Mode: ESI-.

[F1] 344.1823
344.1797 / 31 <C15H26N3O6- (precursor)>
326.1710 / 100 <C15H24N3O5- (H2O lost)>
309.1461 / 63
299.0365 / 14
257.1288 / 18
227.1039 / 10 <C10H15N2O4->
221.1660 / 13 <C13H21N2O->
210.0771 / 12 <C10H12NO4->
196.0609 / 21 <C9H10NO4->
166.0869 / 14 <C9H12NO2->
152.0711 / 13 <C8H10NO2->
130.0860 / 36 <C6H12NO2->
129.1019 / 31 <C6H13N2O->
116.0704 / 31 <C5H10NO2->
115.0865 / 27 <C5H11N2O->
109.0156 / 49 <C5H3NO2-•>
98.0239 / 12 <C4H4NO2->
96.0080 / 15 <C4H2NO2->
Call: Ion C15H26N3O6-, likely [M-H]- of C15H27N3O6; structure open. (p = 0.99). Retention 5.5 min. Collision energy 40.

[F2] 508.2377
508.2387 / 100 <C21H35N5NaO8- (precursor)>
490.2288 / 89 <C21H33N5NaO7- (H2O lost)>
473.2032 / 25
472.2168 / 7
393.2102 / 16
362.1697 / 39
349.2217 / 5
336.1892 / 16
319.1634 / 18
276.0959 / 11
211.1079 / 6
167.1172 / 5 <C9H15N2O->
163.0108 / 8
153.0270 / 6 <C4H6N2NaO3->
110.0236 / 5 <C5H4NO2->
96.0076 / 5
88.0389 / 11
78.9576 / 5
Call: Ion C21H35N5NaO8-, likely [M+Na-2H]- of C21H37N5O8; structure open. Another ion of the same compound would help confirm this. (p = 0.92). Retention 5.6 min. Collision energy 40.

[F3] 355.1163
355.1137 / 81 <C13H24O9P- (precursor)>
287.0778 / 7
270.9780 / 12
232.9850 / 10
221.1268 / 12
204.9883 / 12
187.1162 / 35
187.0968 / 100 <C9H15O4->
186.1133 / 12
169.1054 / 20
168.1020 / 8
167.0106 / 8 <C4H8O5P->
154.9923 / 7
125.0959 / 89 <C8H13O->
116.9948 / 8
110.9839 / 14 <CH4O4P->
97.0648 / 10 <C6H9O->
78.9579 / 16 <O3P->
Call: Ion C13H24O9P-, likely [M-H]- of C13H25O9P; structure open. Class: Glycerophospholipids. (p = 0.94). Retention 5.6 min. Collision energy 40.
Candidates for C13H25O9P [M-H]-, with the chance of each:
- COP(=O)(O)OCC(O)COC(=O)CCCCCCCC(=O)O (in silico) 7%
- COP(=O)(O)OCC(CO)OC(=O)CCCCCCCC(=O)O (in silico) 3%
- something else 90%

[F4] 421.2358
421.2379 / 27 <C20H38O7P- (precursor)>
378.1658 / 5
375.1317 / 10
255.0887 / 67
253.2170 / 100 <C16H29O2->
219.2149 / 15
212.0820 / 9
152.9948 / 28 <C3H6O5P->
146.9371 / 6
110.9837 / 4 <CH4O4P->
78.9579 / 24 <O3P->
Call: Ion C20H38O7P-, likely [M-H]- of C20H39O7P; structure open. Class: Glycerophospholipids. (p = 0.94). Retention 5.4 min. Collision energy 40.
Candidates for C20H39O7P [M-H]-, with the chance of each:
- CCCCCCC=CCCCCCCCC(=O)OCC(O)COP(=O)(O)OC (in silico) 7%
- something else 93%

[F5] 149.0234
149.0232 / 47 <C8H5O3- (precursor)>
128.9946 / 9
123.0435 / 10
121.0282 / 100 <C7H5O2- (CO lost)>
120.9894 / 4
105.0332 / 45 <C7H5O- (CO2 lost)>
60.9918 / 4 <CHO3- (C7H4 lost)>
Call: Ion formula C8H5O3-; adduct and structure open. (p = 0.92). Retention 5.7 min. Collision energy 40.

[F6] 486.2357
486.2340 / 100 <C24H32N5O6- (precursor)>
468.2455 / 14
456.2249 / 40 <C23H30N5O5- (CH2O lost)>
451.2199 / 10 <C24H29N5O4-•>
327.1687 / 9 <C19H23N2O3->
302.1521 / 8
226.1554 / 50 <C11H20N3O2->
210.0880 / 11 <C9H12N3O3->
173.0921 / 8 <C7H13N2O3->
155.0814 / 9 <C7H11N2O2->
153.0661 / 14 <C7H9N2O2->
136.0394 / 7 <C7H6NO2->
130.0863 / 16 <C6H12NO2->
129.1019 / 30 <C6H13N2O->
128.0345 / 9 <C5H6NO3->
116.0704 / 64 <C5H10NO2->
116.0494 / 12 <C8H6N->
73.0397 / 6 <C2H5N2O->
Call: Ion C24H32N5O6-, likely [M-H]- of C24H33N5O6; structure open. (p = 0.98). Retention 5.5 min. Collision energy 40.

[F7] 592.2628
592.2619 / 100 <C27H38N5O10- (precursor)>
488.2018 / 6 <C24H30N3O8->
390.2026 / 55 <C20H28N3O5->
339.0982 / 12 <C18H15N2O5->
284.1599 / 7 <C13H22N3O4->
259.1092 / 10 <C17H13N3-•>
240.1711 / 14 <C12H22N3O2->
232.1338 / 19 <C14H18NO2->
218.1259 / 7
218.0994 / 8
201.0503 / 5 <C7H9N2O5->
153.0653 / 6 <C7H9N2O2->
143.1181 / 10 <C7H15N2O->
131.0359 / 7
130.0860 / 48 <C6H12NO2->
119.0489 / 14 <C8H7O->
113.0707 / 8 <C5H9N2O->
103.0499 / 13 <C3H7N2O2->
Call: Ion C27H38N5O10-, likely [M-H]- of C27H39N5O10; structure open. Class: Polypeptides. (p = 0.90). Retention 5.4 min. Collision energy 40.

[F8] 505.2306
505.2302 / 100 <C24H33N4O8- (precursor)>
488.2029 / 6 <C24H30N3O8- (NH3 lost)>
390.2032 / 64
374.1346 / 8 <C18H20N3O6->
293.1501 / 5 <C15H21N2O4->
284.1611 / 5 <C13H22N3O4->
259.1089 / 13 <C14H15N2O3->
240.1713 / 20 <C12H22N3O2->
232.1337 / 23 <C14H18NO2->
215.1184 / 4 <C13H15N2O->
153.0660 / 5 <C7H9N2O2->
143.1178 / 10 <C7H15N2O->
131.0356 / 3
130.0861 / 57 <C6H12NO2->
119.0490 / 16 <C8H7O->
113.0707 / 11 <C5H9N2O->
113.0342 / 4 <C4H5N2O2->
93.0332 / 4 <C6H5O->
Call: Ion C24H33N4O8-, likely [M-H]- of C24H34N4O8; structure open. (p = 0.97). Retention 5.5 min. Collision energy 40.

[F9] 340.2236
340.2238 / 100 <C17H30N3O4- (precursor)>
296.2337 / 4 <C16H30N3O2- (CO2 lost)>
227.1396 / 10 <C11H19N2O3->
209.1290 / 4 <C11H17N2O2->
199.1804 / 1
184.1529 / 2
183.1493 / 32 <C10H19N2O->
181.1337 / 3
166.1223 / 2
155.1179 / 9 <C8H15N2O->
152.9949 / 2
130.0861 / 34 <C6H12NO2->
129.1020 / 3 <C6H13N2O->
113.0707 / 2
82.0648 / 1
Call: Level 2: diprotin A | C17H31N3O4 | [M-H]- | CCC(C)C(N)C(=O)N1CCCC1C(=O)NC(C(=O)O)C(C)CC Stereochemistry is not determined. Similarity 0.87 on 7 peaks. Retention 5.6 min. Collision energy 40.

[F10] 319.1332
319.1324 / 9 <C13H23N2O5S- (precursor)>
278.1254 / 6
277.1226 / 100 <C11H21N2O4S- (C2H2O lost)>
259.1115 / 20 <C11H19N2O3S- (C2H4O2 lost)>
217.1187 / 16 <C9H17N2O4->
214.9933 / 6
199.1082 / 8 <C9H15N2O3->
194.9869 / 5
189.0694 / 6 <C7H13N2O2S->
146.0812 / 61 <C6H12NO3->
130.0320 / 28 <C5H8NOS->
129.0656 / 7 <C5H9N2O2->
128.0706 / 31 <C6H10NO2->
118.0319 / 5 <C4H8NOS->
71.0489 / 14 <C4H7O->
70.0286 / 25 <C3H4NO->
59.0126 / 66 <C2H3O2->
58.0286 / 7 <C2H4NO->
Call: Ion formula C13H23N2O5S-; adduct and structure open. Class: Carboxylic acids and derivatives. (p = 1.00). Retention 5.5 min. Collision energy 40.

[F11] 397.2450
397.2464 / 100 <C19H33N4O5- (precursor)>
380.1830 / 4
351.1185 / 7
282.2171 / 5 <C15H28N3O2->
266.1516 / 7
254.1868 / 15 <C13H24N3O2->
192.9280 / 4
185.1658 / 4 <C10H21N2O->
183.1125 / 6 <C9H15N2O2->
178.9913 / 4
157.1333 / 16 <C8H17N2O->
130.0861 / 52 <C6H12NO2->
116.0703 / 9 <C5H10NO2->
115.0866 / 4 <C5H11N2O->
113.0706 / 5 <C5H9N2O->
96.9683 / 4
90.9321 / 4
78.9575 / 6
Call: Ion C19H33N4O5-, likely [M-H]- of C19H34N4O5; structure open. (p = 0.95). Retention 5.5 min. Collision energy 40.

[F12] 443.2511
443.2459 / 100 <C20H35N4O7- (precursor)>
425.2422 / 31
399.2619 / 31
242.1862 / 11 <C12H24N3O2->
228.1720 / 11
211.1446 / 7 <C11H19N2O2->
201.1250 / 14 <C12H15N3-•>
197.1300 / 7
180.1020 / 18 <C10H14NO2->
157.1344 / 12 <C8H17N2O->
143.1174 / 11 <C7H15N2O->
138.0550 / 18 <C7H8NO2->
130.0864 / 36 <C6H12NO2->
129.1025 / 23 <C6H13N2O->
128.0345 / 18 <C5H6NO3->
127.0500 / 14 <C5H7N2O2->
88.0392 / 22 <C3H6NO2->
74.0236 / 24 <C2H4NO2->
Call: Ion formula C20H35N4O7-; adduct and structure open. Another ion of the same compound would help confirm this. (p = 0.97). Retention 5.5 min. Collision energy 40.

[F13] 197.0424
176.9963 / 12
156.9897 / 8
149.0012 / 4
130.9913 / 5
129.0546 / 100 <C6H9O3- (CHNaO2 lost)>
128.9945 / 10
68.9944 / 6 <CH2NaO2->
Call: Ion formula C7H10NaO5-; adduct and structure open. Another ion of the same compound would help confirm this. (p = 0.96). Retention 5.5 min. Collision energy 40.

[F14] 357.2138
357.2137 / 100 <C16H29N4O5- (precursor)>
340.1871 / 33 <C16H26N3O5- (NH3 lost)>
324.9750 / 13
323.1617 / 26
283.0836 / 18
255.0895 / 19
241.0724 / 58
240.0646 / 15
226.1182 / 32 <C10H16N3O3->
221.8631 / 17
199.1807 / 23 <C11H23N2O->
166.0859 / 11 <C9H12NO2->
130.0861 / 91 <C6H12NO2->
129.1018 / 13 <C6H13N2O->
98.0233 / 17
96.9684 / 11
96.0075 / 12
78.9578 / 22
Call: Ion C16H29N4O5-, likely [M-H]- of C16H30N4O5; structure open. Class: Polypeptides. (p = 0.99). Retention 5.6 min. Collision energy 40.

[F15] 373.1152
373.1143 / 100 <C17H17N4O6- (precursor)>
283.0836 / 18
257.0678 / 92
256.0599 / 16 <C14H10NO4->
255.0879 / 12 <C13H11N4O2->
243.0884 / 4 <C12H11N4O2->
241.0721 / 24 <C12H9N4O2->
214.0615 / 40 <C11H8N3O2->
212.0817 / 4 <C12H10N3O->
198.0654 / 4 <C11H8N3O->
113.0340 / 6 <C4H5N2O2->
Call: Ion C17H17N4O6-, likely [M-H]- of C17H18N4O6; structure open. (p = 0.91). Retention 5.4 min. Collision energy 40.

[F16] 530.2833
530.2832 / 100 <C23H40N5O9- (precursor)>
512.2612 / 6
312.1561 / 19
268.1664 / 3
241.1193 / 9 <C11H17N2O4->
223.1084 / 12 <C11H15N2O3->
201.1252 / 5 <C12H15N3-•>
197.1291 / 8 <C10H17N2O2->
186.1242 / 9 <C8H16N3O2->
180.1021 / 22 <C10H14NO2->
140.0700 / 3
130.0863 / 8 <C6H12NO2->
128.0342 / 24 <C5H6NO3->
127.0500 / 5 <C5H7N2O2->
96.0076 / 3
88.0392 / 29 <C3H6NO2->
78.9578 / 4
58.9199 / 3
Call: Ion formula C23H40N5O9-; adduct and structure open. (p = 0.91). Retention 5.5 min. Collision energy 40.

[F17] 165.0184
165.0181 / 18 <C8H5O4- (precursor)>
144.9894 / 8
136.9311 / 4
121.0284 / 100 <C7H5O2- (CO2 lost)>
116.9944 / 9
Call: Ion C8H5O4-, likely [M-H]- of C8H6O4; structure open. (p = 0.91). Retention 5.7 min. Collision energy 40.
Candidates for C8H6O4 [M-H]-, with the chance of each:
- Terephthalic acid, O=C(O)c1ccc(C(=O)O)cc1 28%
- something else 72%

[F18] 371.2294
371.2293 / 100 <C17H31N4O5- (precursor)>
354.2036 / 7 <C17H28N3O5- (NH3 lost)>
338.9894 / 4
235.9247 / 7
199.1813 / 15 <C11H23N2O->
180.1017 / 6 <C10H14NO2->
179.0104 / 5
157.1339 / 4 <C8H17N2O->
157.0861 / 6 <C8H13O3->
140.0704 / 4 <C7H10NO2->
140.0109 / 6 <C6H4O4-•>
130.0859 / 38 <C6H12NO2->
129.1020 / 6 <C6H13N2O->
103.9188 / 5
88.0391 / 32 <C3H6NO2->
78.9575 / 12
73.0394 / 19 <C2H5N2O->
59.0125 / 6
Call: Ion C17H31N4O5-, likely [M-H]- of C17H32N4O5; structure open. (p = 0.94). Retention 5.6 min. Collision energy 40.

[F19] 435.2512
435.2515 / 27 <C21H40O7P- (precursor)>
268.2358 / 5
267.2328 / 100 <C17H31O2->
167.0103 / 5 <C4H8O5P->
110.9842 / 5 <CH4O4P->
78.9577 / 7 <O3P->
Call: [M-H]- of LPA 18:1, C21H41O7P. (p = 0.94). Retention 5.5 min. Collision energy 40.

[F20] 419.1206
374.1177 / 7
373.1154 / 100 <C17H17N4O6- (CH2O2 lost)>
358.1607 / 5
320.8188 / 5
287.1244 / 6
283.0851 / 41 <C16H13NO4-•>
265.0722 / 16 <C14H9N4O2->
257.0674 / 69 <C12H9N4O3->
256.0591 / 11 <C14H10NO4->
255.0891 / 19
241.0733 / 15
219.8846 / 33
215.0828 / 6 <C12H11N2O2->
214.0608 / 28 <C11H8N3O2->
212.2523 / 5
94.9933 / 6
78.9582 / 5
69.0576 / 6
Call: Ion formula C18H19N4O8-; adduct and structure open. Another ion of the same compound would help confirm this. (p = 0.91). Retention 5.4 min. Collision energy 40.

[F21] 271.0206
271.0204 / 100 <C7H6F7O3- (precursor)>
250.9941 / 37
231.0080 / 27
230.9858 / 36
210.9812 / 29 <C4HF6O3- (C3H5F lost)>
207.0248 / 35 <C6H5F6O- (CHFO2 lost)>
204.9888 / 65 <C6F7- (CH6O3 lost)>
202.9926 / 38
187.0182 / 36 <C6H4F5O- (CH2F2O2 lost)>
186.9986 / 41
182.9870 / 40
167.0117 / 68
166.9922 / 39
147.0053 / 83 <C6H2F3O->
128.9954 / 37
116.9944 / 57 <C5F3->
99.0035 / 32
92.9945 / 48 <C3F3->
Call: Ion formula C7H6F7O3-; adduct and structure open. Another ion of the same compound would help confirm this. (p = 0.94). Retention 5.7 min. Collision energy 40.

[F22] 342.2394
342.2393 / 100 <C17H32N3O4- (precursor)>
328.9279 / 15
298.9435 / 3
298.2497 / 17 <C16H32N3O2- (CO2 lost)>
297.9442 / 31
296.9365 / 19
225.1602 / 4 <C12H21N2O2->
220.8029 / 9
211.1436 / 10 <C11H19N2O2->
206.8971 / 5
199.1806 / 9 <C11H23N2O->
199.0002 / 4
185.1646 / 12 <C10H21N2O->
130.0861 / 54 <C6H12NO2->
129.1019 / 5 <C6H13N2O->
116.9271 / 3
116.0702 / 17 <C5H10NO2->
115.0861 / 6 <C5H11N2O->
Call: Ion C17H32N3O4-, likely [M-H]- of C17H33N3O4; structure open. (p = 0.98). Retention 5.7 min. Collision energy 40.

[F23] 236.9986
237.0014 / 43
216.9907 / 45 <C6H2F5O3- (HF lost)>
197.0033 / 20
188.9967 / 16 <C5H2F5O2- (CHFO lost)>
176.9975 / 22 <C4H2F5O2- (C2HFO lost)>
173.0020 / 43 <C5H2F5O- (CHFO2 lost)>
170.9866 / 24
168.9903 / 13 <C5HF4O2- (CH2F2O lost)>
156.9899 / 13
152.9958 / 100 <C5HF4O- (CH2F2O2 lost)>
142.9916 / 21 <C4F5- (C2H3FO3 lost)>
140.9951 / 15 <C4HF4O- (C2H2F2O2 lost)>
133.0259 / 12
132.9893 / 70 <C5F3O->
128.9950 / 19
104.9944 / 37 <C4F3->
96.9590 / 30
92.9947 / 22 <C3F3->
Call: Ion formula C6H3F6O3-; adduct and structure open. (p = 0.98). Retention 5.6 min. Collision energy 40.

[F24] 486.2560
486.2500 / 26 <C21H36N5O8- (precursor)>
468.2456 / 70 <C21H34N5O7- (H2O lost)>
451.2195 / 100 <C21H31N4O7- (H2O + NH3 lost)>
270.2185 / 6
268.2024 / 6 <C14H26N3O2->
201.1236 / 11 <C9H17N2O3->
171.0402 / 5 <C6H7N2O4->
157.1337 / 7 <C8H17N2O->
155.1172 / 4 <C8H15N2O->
153.0295 / 27 <C6H5N2O3->
130.0861 / 5 <C6H12NO2->
128.0345 / 4 <C5H6NO3->
125.0232 / 5 <C6H5O3->
110.0235 / 13 <C5H4NO2->
109.0394 / 7 <C5H5N2O->
98.0235 / 6 <C4H4NO2->
96.0077 / 9 <C4H2NO2->
88.0391 / 93 <C3H6NO2->
Call: Ion C21H36N5O8-, likely [M-H]- of C21H37N5O8; structure open. (p = 0.97). Retention 5.6 min. Collision energy 40.

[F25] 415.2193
415.2187 / 32 <C18H31N4O7- (precursor)>
398.2109 / 5
397.2086 / 60 <C18H29N4O6- (H2O lost)>
381.1860 / 5
380.1825 / 100 <C18H26N3O6- (H2O + NH3 lost)>
336.1923 / 5 <C17H26N3O4- (CH5NO3 lost)>
243.1709 / 15 <C12H23N2O3->
225.1607 / 5 <C12H21N2O2->
223.1451 / 8 <C12H19N2O2->
199.1810 / 11 <C11H23N2O->
197.1655 / 15 <C11H21N2O->
169.0970 / 7 <C8H13N2O2->
130.0861 / 65 <C6H12NO2->
113.0345 / 9 <C4H5N2O2->
110.0234 / 20 <C5H4NO2->
98.0235 / 15 <C4H4NO2->
96.0079 / 24 <C4H2NO2->
78.9579 / 5
Call: Ion C18H31N4O7-, likely [M-H]- of C18H32N4O7; structure open. Class: Polypeptides. (p = 0.99). Retention 5.6 min. Collision energy 40.

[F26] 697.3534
697.3525 / 100 <C33H46FN10O6- (precursor)>
679.3492 / 16 <C33H44FN10O5- (H2O lost)>
662.3149 / 11 <C33H41FN9O5- (H2O + NH3 lost)>
454.2665 / 19
229.1539 / 8
224.1032 / 18
223.1069 / 14
206.0916 / 6
185.1650 / 15 <C10H21N2O->
181.0597 / 9
179.1177 / 6 <C10H15N2O->
153.0647 / 8 <C5H7N5O-•>
127.0502 / 19 <C5H7N2O2->
116.0704 / 42 <C5H10NO2->
113.0706 / 15 <C5H9N2O->
113.0343 / 26 <C4H5N2O2->
96.0074 / 9
82.0281 / 9
Call: Ion C33H46FN10O6-; neutral C33H47FN10O6, RDBE 15; structure open. Retention 5.5 min. Collision energy 40.

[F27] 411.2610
411.2613 / 100 <C20H35N4O5- (precursor)>
322.2135 / 20
254.1867 / 15 <C13H24N3O2->
221.2665 / 6
209.1281 / 5 <C11H17N2O2->
201.1243 / 6 <C9H17N2O3->
192.1018 / 4 <C11H14NO2->
157.1340 / 8 <C8H17N2O->
136.1115 / 6 <C9H14N->
129.1019 / 11 <C6H13N2O->
88.0392 / 79 <C3H6NO2->
Call: Ion formula C20H35N4O5-; adduct and structure open. Class: Polypeptides. (p = 1.00). Retention 5.5 min. Collision energy 40.

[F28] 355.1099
355.1103 / 31 <C13H24ClN2O5S- (precursor)>
319.1322 / 24 <C13H23N2O5S- (HCl lost)>
278.1280 / 4
277.1567 / 4
277.1226 / 100 <C11H21N2O4S- (C2H3ClO lost)>
255.0522 / 8 <C11H12ClN2O3->
252.9914 / 4 <C8H10ClO5S->
232.9831 / 7
218.8316 / 25
217.1193 / 12 <C9H17N2O4->
204.9890 / 6 <C7H6ClO5->
146.0812 / 35 <C6H12NO3->
130.0326 / 7 <C5H8NOS->
118.0314 / 5
116.9947 / 9
94.9939 / 6
71.0490 / 4 <C4H7O->
70.0287 / 5 <C3H4NO->
Call: Ion C13H24ClN2O5S-, likely [M+Cl]- of C13H24N2O5S; structure open. Class: Carboxylic acids and derivatives. Another ion of the same compound would help confirm this. (p = 0.93). Retention 5.5 min. Collision energy 40.

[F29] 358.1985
358.1982 / 100 <C16H28N3O6- (precursor)>
340.1874 / 23 <C16H26N3O5- (H2O lost)>
296.1978 / 6 <C15H26N3O3- (CH2O3 lost)>
241.1189 / 4 <C11H17N2O4->
229.1555 / 6 <C11H21N2O3->
223.1080 / 6 <C11H15N2O3->
197.1290 / 5 <C10H17N2O2->
185.1648 / 14 <C10H21N2O->
183.1134 / 4 <C9H15N2O2->
180.1020 / 21 <C10H14NO2->
166.0862 / 8 <C9H12NO2->
140.0704 / 5 <C7H10NO2->
130.0862 / 14 <C6H12NO2->
127.0498 / 4 <C5H7N2O2->
116.0704 / 40 <C5H10NO2->
101.0706 / 4 <C4H9N2O->
100.0389 / 3 <C4H6NO2->
78.9578 / 6
Call: Ion C16H28N3O6-, likely [M-H]- of C16H29N3O6; structure open. (p = 0.99). Retention 5.4 min. Collision energy 40.
Candidates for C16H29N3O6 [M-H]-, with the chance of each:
- Glu-Leu-Val, CC(C)CC(NC(=O)C(N)CCC(=O)O)C(=O)NC(C(=O)O)C(C)C 19%
- Glu-Ile-Val, CCC(C)C(NC(=O)C(N)CCC(=O)O)C(=O)NC(C(=O)O)C(C)C 10%
- something else 71%

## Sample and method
Organism or sample type: Edwardsiella tarda
MS platform: Agilent 6470A
Preparation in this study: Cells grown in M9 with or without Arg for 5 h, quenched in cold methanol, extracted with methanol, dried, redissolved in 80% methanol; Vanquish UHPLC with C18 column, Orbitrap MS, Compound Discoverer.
Medium: M9 minimal medium
Treatment: control (no arginine)
Time: 5 h
Strain: ATCC 15947
Material: Bacterial cells
Dataset: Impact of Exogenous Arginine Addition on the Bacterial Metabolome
